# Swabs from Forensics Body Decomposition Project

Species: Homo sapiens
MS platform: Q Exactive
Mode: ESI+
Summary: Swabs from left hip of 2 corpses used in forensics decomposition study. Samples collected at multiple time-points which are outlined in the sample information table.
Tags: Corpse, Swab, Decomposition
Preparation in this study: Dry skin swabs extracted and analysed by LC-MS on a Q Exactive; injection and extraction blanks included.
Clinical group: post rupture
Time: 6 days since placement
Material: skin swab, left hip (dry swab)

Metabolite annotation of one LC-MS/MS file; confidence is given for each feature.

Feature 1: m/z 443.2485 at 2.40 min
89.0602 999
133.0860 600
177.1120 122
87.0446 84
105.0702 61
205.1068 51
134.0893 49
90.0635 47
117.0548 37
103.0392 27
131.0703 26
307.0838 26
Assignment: Likely formula C19H38O11 ([M+H]+, ion C19H39O11+). Class: Carboxylic acids and derivatives.
Peaks: m/z 87.0446 C4H7O2+; m/z 89.0602 C4H9O2+; m/z 105.0702 C8H9+; m/z 205.1068 C9H17O5+
Structure candidates for C19H38O11 [M+H]+, most likely first: O=C(O)CCOCCOCCOCCOCCOCCOCCOCCOCCO: 0.17; O=COCCOCCOCCOCCOCCOCCOCCOCCOCCO (in silico): 0.14; COC(=O)COCCOCCOCCOCCOCCOCCOCCOCCO: 0.03; other: 0.66

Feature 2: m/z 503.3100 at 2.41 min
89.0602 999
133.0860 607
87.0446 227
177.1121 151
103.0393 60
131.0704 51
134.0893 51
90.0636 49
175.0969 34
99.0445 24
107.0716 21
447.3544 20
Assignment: C22H46O12, seen as [M+H]+. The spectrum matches undecaethylene glycol, OCCOCCOCCOCCOCCOCCOCCOCCOCCOCCOCCO (MSI level 2). Belongs to Organic oxygen compounds > Organooxygen compounds.
Peaks: m/z 87.0446 C4H7O2+; m/z 89.0602 C4H9O2+; m/z 107.0716 C4H11O3+; m/z 131.0704 C6H11O3+; m/z 175.0969 C8H15O4+

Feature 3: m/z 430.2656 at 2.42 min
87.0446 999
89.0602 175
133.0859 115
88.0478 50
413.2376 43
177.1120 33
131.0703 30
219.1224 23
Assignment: Likely formula C18H36O10 ([M+NH4]+, ion C18H40NO10+).
Peaks: m/z 87.0446 C4H7O2+; m/z 89.0602 C4H9O2+; m/z 413.2376 C18H37O10+ (loss of NH3)
Structure candidates for C18H36O10 [M+NH4]+, most likely first: CC(=O)OCCOCCOCCOCCOCCOCCOCCOCCO (in silico): 0.19; OCCOCCOCCOC=COCCOCCOCCOCCOCCO: 0.04; other: 0.77

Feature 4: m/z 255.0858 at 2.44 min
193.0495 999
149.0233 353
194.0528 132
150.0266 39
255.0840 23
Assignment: Likely formula C12H14O6 ([M+H]+, ion C12H15O6+). Class: Benzene and substituted derivatives.
Peaks: m/z 149.0233 C8H5O3+ (loss of C4H10O3); m/z 193.0495 C10H9O4+ (loss of C2H6O2); m/z 255.0840 C12H15O6+ (precursor)
Structure candidates for C12H14O6 [M+H]+, most likely first: Bis(2-Hydroxyethyl) terephthalate, O=C(OCCO)c1ccc(C(=O)OCCO)cc1: 0.31; bis(2-hydroxyethyl) benzene-1,2-dicarboxylate, O=C(OCCO)c1ccccc1C(=O)OCCO: 0.16; other: 0.53

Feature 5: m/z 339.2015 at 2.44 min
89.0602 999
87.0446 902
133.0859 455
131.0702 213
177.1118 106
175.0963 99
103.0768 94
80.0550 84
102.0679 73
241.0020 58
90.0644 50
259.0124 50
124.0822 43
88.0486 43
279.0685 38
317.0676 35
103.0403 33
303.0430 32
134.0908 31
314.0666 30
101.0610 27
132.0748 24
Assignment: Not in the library, but it fragments like Hexaethylene glycol (OCCOCCOCCOCCOCCOCCO) offset by +56.0262 = +C3H4O. Formula C15H30O8, [M+H]+. Treat the relationship as a lead only.
Peaks: m/z 87.0446 C4H7O2+; m/z 89.0602 C4H9O2+; m/z 103.0768 C5H11O2+; m/z 131.0702 C6H11O3+; m/z 175.0963 C8H15O4+ (loss of C7H16O4)

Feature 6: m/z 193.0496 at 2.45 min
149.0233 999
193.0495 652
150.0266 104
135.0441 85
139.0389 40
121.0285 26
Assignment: The ion is C10H9O4+.
Peaks: m/z 135.0441 C8H7O2+ (loss of C2H2O2); m/z 139.0389 C7H7O3+ (loss of C3H2O); m/z 149.0233 C8H5O3+ (loss of C2H4O); m/z 193.0495 C10H9O4+ (precursor)

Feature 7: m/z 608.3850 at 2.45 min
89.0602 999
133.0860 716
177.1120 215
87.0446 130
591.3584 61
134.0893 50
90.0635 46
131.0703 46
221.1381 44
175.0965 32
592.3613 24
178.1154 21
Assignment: Neutral formula C26H54O14 ([M+NH4]+); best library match HO-PEG13-OH, SMILES OCCOCCOCCOCCOCCOCCOCCOCCOCCOCCOCCOCCOCCO. Stereochemistry is not determined.
Peaks: m/z 87.0446 C4H7O2+; m/z 89.0602 C4H9O2+; m/z 221.1381 C10H21O5+

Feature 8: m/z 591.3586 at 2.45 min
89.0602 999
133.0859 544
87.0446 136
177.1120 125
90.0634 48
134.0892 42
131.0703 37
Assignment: Putatively HO-PEG13-OH (C26H54O14, [M+H]+): C(COCCOCCOCCOCCO)OCCOCCOCCOCCOCCOCCOCCOCCO Regioisomers cannot be ruled out by MS2.
Peaks: m/z 87.0446 C4H7O2+; m/z 89.0602 C4H9O2+; m/z 131.0703 C6H11O3+

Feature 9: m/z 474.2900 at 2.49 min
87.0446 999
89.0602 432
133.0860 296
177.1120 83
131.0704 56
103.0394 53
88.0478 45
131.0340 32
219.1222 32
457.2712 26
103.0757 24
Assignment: Likely formula C20H40O11 ([M+NH4]+, ion C20H44NO11+). Class: Organooxygen compounds.
Peaks: m/z 87.0446 C4H7O2+; m/z 89.0602 C4H9O2+; m/z 103.0394 C4H7O3+; m/z 131.0704 C6H11O3+
Structure candidates for C20H40O11 [M+NH4]+, most likely first: CC(=O)OCCOCCOCCOCCOCCOCCOCCOCCOCCO (in silico): 0.23; other: 0.77

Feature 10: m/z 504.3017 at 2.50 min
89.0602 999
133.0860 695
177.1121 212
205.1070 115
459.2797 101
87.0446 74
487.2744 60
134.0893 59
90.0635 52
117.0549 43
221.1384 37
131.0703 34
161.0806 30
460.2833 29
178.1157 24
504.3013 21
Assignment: Likely formula C21H42O12 ([M+NH4]+, ion C21H46NO12+). Class: Carboxylic acids and derivatives.
Peaks: m/z 87.0446 C4H7O2+; m/z 89.0602 C4H9O2+; m/z 117.0549 C5H9O3+; m/z 205.1070 C9H17O5+; m/z 459.2797 C20H43O11+ (loss of CH3NO); m/z 487.2744 C21H43O12+ (loss of NH3); m/z 504.3013 C21H46NO12+ (precursor)
Structure candidates for C21H42O12 [M+NH4]+, most likely first: O=C(O)CCOCCOCCOCCOCCOCCOCCOCCOCCOCCO: 0.15; COC(=O)COCCOCCOCCOCCOCCOCCOCCOCCOCCO: 0.07; other: 0.78

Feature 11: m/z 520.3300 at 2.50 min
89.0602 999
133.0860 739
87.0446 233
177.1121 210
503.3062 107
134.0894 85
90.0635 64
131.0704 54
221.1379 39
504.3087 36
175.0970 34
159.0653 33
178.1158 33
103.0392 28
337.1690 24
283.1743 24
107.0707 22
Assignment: Level 2: undecaethylene glycol | C22H46O12 | [M+NH4]+ | OCCOCCOCCOCCOCCOCCOCCOCCOCCOCCOCCO. (Organooxygen compounds).
Peaks: m/z 87.0446 C4H7O2+; m/z 89.0602 C4H9O2+; m/z 131.0704 C6H11O3+; m/z 175.0970 C8H15O4+; m/z 221.1379 C10H21O5+; m/z 503.3062 C22H47O12+ (loss of NH3)

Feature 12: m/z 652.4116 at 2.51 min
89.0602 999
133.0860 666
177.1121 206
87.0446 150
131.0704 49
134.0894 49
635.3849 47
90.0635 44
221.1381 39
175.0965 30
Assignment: Formula C28H58O15, ion [M+NH4]+. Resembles HO-PEG14-OH (OCCOCCOCCOCCOCCOCCOCCOCCOCCOCCOCCOCCOCCOCCO) but not peak for peak; possibly an isomer.
Peaks: m/z 87.0446 C4H7O2+; m/z 89.0602 C4H9O2+; m/z 131.0704 C6H11O3+; m/z 175.0965 C8H15O4+; m/z 221.1381 C10H21O5+; m/z 635.3849 C28H59O15+ (loss of NH3)

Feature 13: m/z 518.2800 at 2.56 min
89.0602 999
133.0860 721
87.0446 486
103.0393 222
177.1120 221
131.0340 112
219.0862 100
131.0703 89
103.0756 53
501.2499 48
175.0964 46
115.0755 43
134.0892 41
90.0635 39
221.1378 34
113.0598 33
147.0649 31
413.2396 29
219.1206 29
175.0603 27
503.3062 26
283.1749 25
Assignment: Likely formula C21H40O13 ([M+NH4]+, ion C21H44NO13+).
Peaks: m/z 87.0446 C4H7O2+; m/z 89.0602 C4H9O2+; m/z 103.0393 C4H7O3+; m/z 103.0756 C5H11O2+; m/z 115.0755 C6H11O2+; m/z 131.0340 C5H7O4+; m/z 131.0703 C6H11O3+; m/z 175.0964 C8H15O4+; m/z 219.0862 C9H15O6+

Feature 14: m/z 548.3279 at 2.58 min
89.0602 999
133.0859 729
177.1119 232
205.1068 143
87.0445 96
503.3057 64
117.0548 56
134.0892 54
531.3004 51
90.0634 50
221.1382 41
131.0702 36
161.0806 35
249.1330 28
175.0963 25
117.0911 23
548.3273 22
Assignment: Likely formula C23H46O13 ([M+NH4]+, ion C23H50NO13+). Class: Carboxylic acids and derivatives.
Peaks: m/z 87.0445 C4H7O2+; m/z 89.0602 C4H9O2+; m/z 117.0548 C5H9O3+; m/z 205.1068 C9H17O5+; m/z 221.1382 C10H21O5+; m/z 503.3057 C22H47O12+ (loss of CH3NO); m/z 531.3004 C23H47O13+ (loss of NH3); m/z 548.3273 C23H50NO13+ (precursor)
Structure candidates for C23H46O13 [M+NH4]+, most likely first: O=C(O)CCOCCOCCOCCOCCOCCOCCOCCOCCOCCOCCO: 0.20; COC(=O)COCCOCCOCCOCCOCCOCCOCCOCCOCCOCCO: 0.12; O=COCCOCCOCCOCCOCCOCCOCCOCCOCCOCCOCCO (in silico): 0.11; other: 0.57

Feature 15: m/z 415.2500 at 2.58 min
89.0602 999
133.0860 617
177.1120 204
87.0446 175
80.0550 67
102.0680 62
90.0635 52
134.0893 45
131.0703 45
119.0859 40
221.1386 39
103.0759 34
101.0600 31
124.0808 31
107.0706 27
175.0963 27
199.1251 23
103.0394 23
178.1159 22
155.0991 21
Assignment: [M+H]+ of C18H38O10. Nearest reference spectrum Nonaethylene glycol, OCCOCCOCCOCCOCCOCCOCCOCCOCCO; the fit is partial, so an isomer is as likely. Class: Organic oxygen compounds > Organooxygen compounds.
Peaks: m/z 87.0446 C4H7O2+; m/z 89.0602 C4H9O2+; m/z 107.0706 C4H11O3+; m/z 131.0703 C6H11O3+; m/z 175.0963 C8H15O4+; m/z 221.1386 C10H21O5+ (loss of C8H18O5)

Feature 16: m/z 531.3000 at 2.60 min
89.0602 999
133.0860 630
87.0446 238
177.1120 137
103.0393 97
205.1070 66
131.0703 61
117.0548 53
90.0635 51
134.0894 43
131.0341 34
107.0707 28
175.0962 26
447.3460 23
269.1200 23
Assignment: The ion is C23H47O13+.
Peaks: m/z 87.0446 C4H7O2+; m/z 89.0602 C4H9O2+; m/z 103.0393 C4H7O3+; m/z 117.0548 C5H9O3+; m/z 131.0703 C6H11O3+; m/z 205.1070 C9H17O5+

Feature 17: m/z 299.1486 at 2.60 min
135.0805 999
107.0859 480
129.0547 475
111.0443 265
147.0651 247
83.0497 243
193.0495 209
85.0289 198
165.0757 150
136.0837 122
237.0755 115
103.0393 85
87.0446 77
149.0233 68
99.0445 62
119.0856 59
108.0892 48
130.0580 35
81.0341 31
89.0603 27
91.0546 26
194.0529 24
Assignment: Likely formula C15H22O6 ([M+H]+, ion C15H23O6+).
Peaks: m/z 83.0497 C5H7O+; m/z 85.0289 C4H5O2+; m/z 87.0446 C4H7O2+; m/z 99.0445 C5H7O2+; m/z 103.0393 C4H7O3+ (loss of C11H16O3); m/z 107.0859 C8H11+ (loss of C7H12O6); m/z 111.0443 C6H7O2+ (loss of C9H16O4); m/z 119.0856 C9H11+ (loss of C6H12O6); m/z 129.0547 C6H9O3+ (loss of C9H14O3); m/z 135.0805 C9H11O+ (loss of C6H12O5); m/z 147.0651 C6H11O4+ (loss of C9H12O2); m/z 149.0233 C8H5O3+ (loss of C7H18O3); m/z 165.0757 C6H13O5+ (loss of C9H10O); m/z 237.0755 C12H13O5+ (loss of C3H10O)
Structure candidates for C15H22O6 [M+H]+, most likely first: Cc1ccc(C2OCC(O)C(C(O)C(O)CO)O2)cc1C: 0.17; Cc1ccc(C2OC(CO)C(O)C(C(O)CO)O2)cc1C: 0.08; Cc1ccc(C2OCC(O)C(C(O)C(O)CO)O2)c(C)c1: 0.06; other: 0.69

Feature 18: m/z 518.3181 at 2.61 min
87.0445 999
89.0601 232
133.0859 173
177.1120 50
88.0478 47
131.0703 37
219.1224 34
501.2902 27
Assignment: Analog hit: undecaethylene glycol | OCCOCCOCCOCCOCCOCCOCCOCCOCCOCCOCCO | [M+NH4]+ | delta -2.0157 | -H2. Ion C22H48NO12+, neutral C22H44O12. Most simply two fewer hydrogens (one more ring or double bond), position undetermined. The scaffold is a hypothesis.
Peaks: m/z 87.0445 C4H7O2+; m/z 89.0601 C4H9O2+; m/z 131.0703 C6H11O3+; m/z 219.1224 C10H19O5+; m/z 501.2902 C22H45O12+ (loss of NH3)

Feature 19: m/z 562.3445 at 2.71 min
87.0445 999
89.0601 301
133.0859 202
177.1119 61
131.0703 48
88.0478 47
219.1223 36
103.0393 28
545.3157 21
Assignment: Likely formula C24H48O13 ([M+NH4]+, ion C24H52NO13+). Class: Organooxygen compounds.
Peaks: m/z 87.0445 C4H7O2+; m/z 89.0601 C4H9O2+; m/z 131.0703 C6H11O3+
Structure candidates for C24H48O13 [M+NH4]+, most likely first: CC(=O)OCCOCCOCCOCCOCCOCCOCCOCCOCCOCCOCCO (in silico): 0.22; other: 0.78

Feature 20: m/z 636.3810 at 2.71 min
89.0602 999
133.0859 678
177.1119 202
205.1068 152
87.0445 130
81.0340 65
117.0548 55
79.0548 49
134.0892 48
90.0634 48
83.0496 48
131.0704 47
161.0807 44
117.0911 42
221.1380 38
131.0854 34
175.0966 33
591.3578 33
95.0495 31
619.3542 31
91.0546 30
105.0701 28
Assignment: Likely formula C27H54O15 ([M+NH4]+, ion C27H58NO15+). Class: Carboxylic acids and derivatives.
Peaks: m/z 79.0548 C6H7+; m/z 81.0340 C5H5O+; m/z 83.0496 C5H7O+; m/z 87.0445 C4H7O2+; m/z 89.0602 C4H9O2+; m/z 117.0548 C5H9O3+; m/z 117.0911 C6H13O2+; m/z 131.0704 C6H11O3+; m/z 161.0807 C7H13O4+; m/z 205.1068 C9H17O5+
Structure candidates for C27H54O15 [M+NH4]+, most likely first: O=C(O)CCOCCOCCOCCOCCOCCOCCOCCOCCOCCOCCOCCOCCO: 0.18; COC(=O)COCCOCCOCCOCCOCCOCCOCCOCCOCCOCCOCCOCCO: 0.13; O=COCCOCCOCCOCCOCCOCCOCCOCCOCCOCCOCCOCCOCCO (in silico): 0.05; other: 0.64
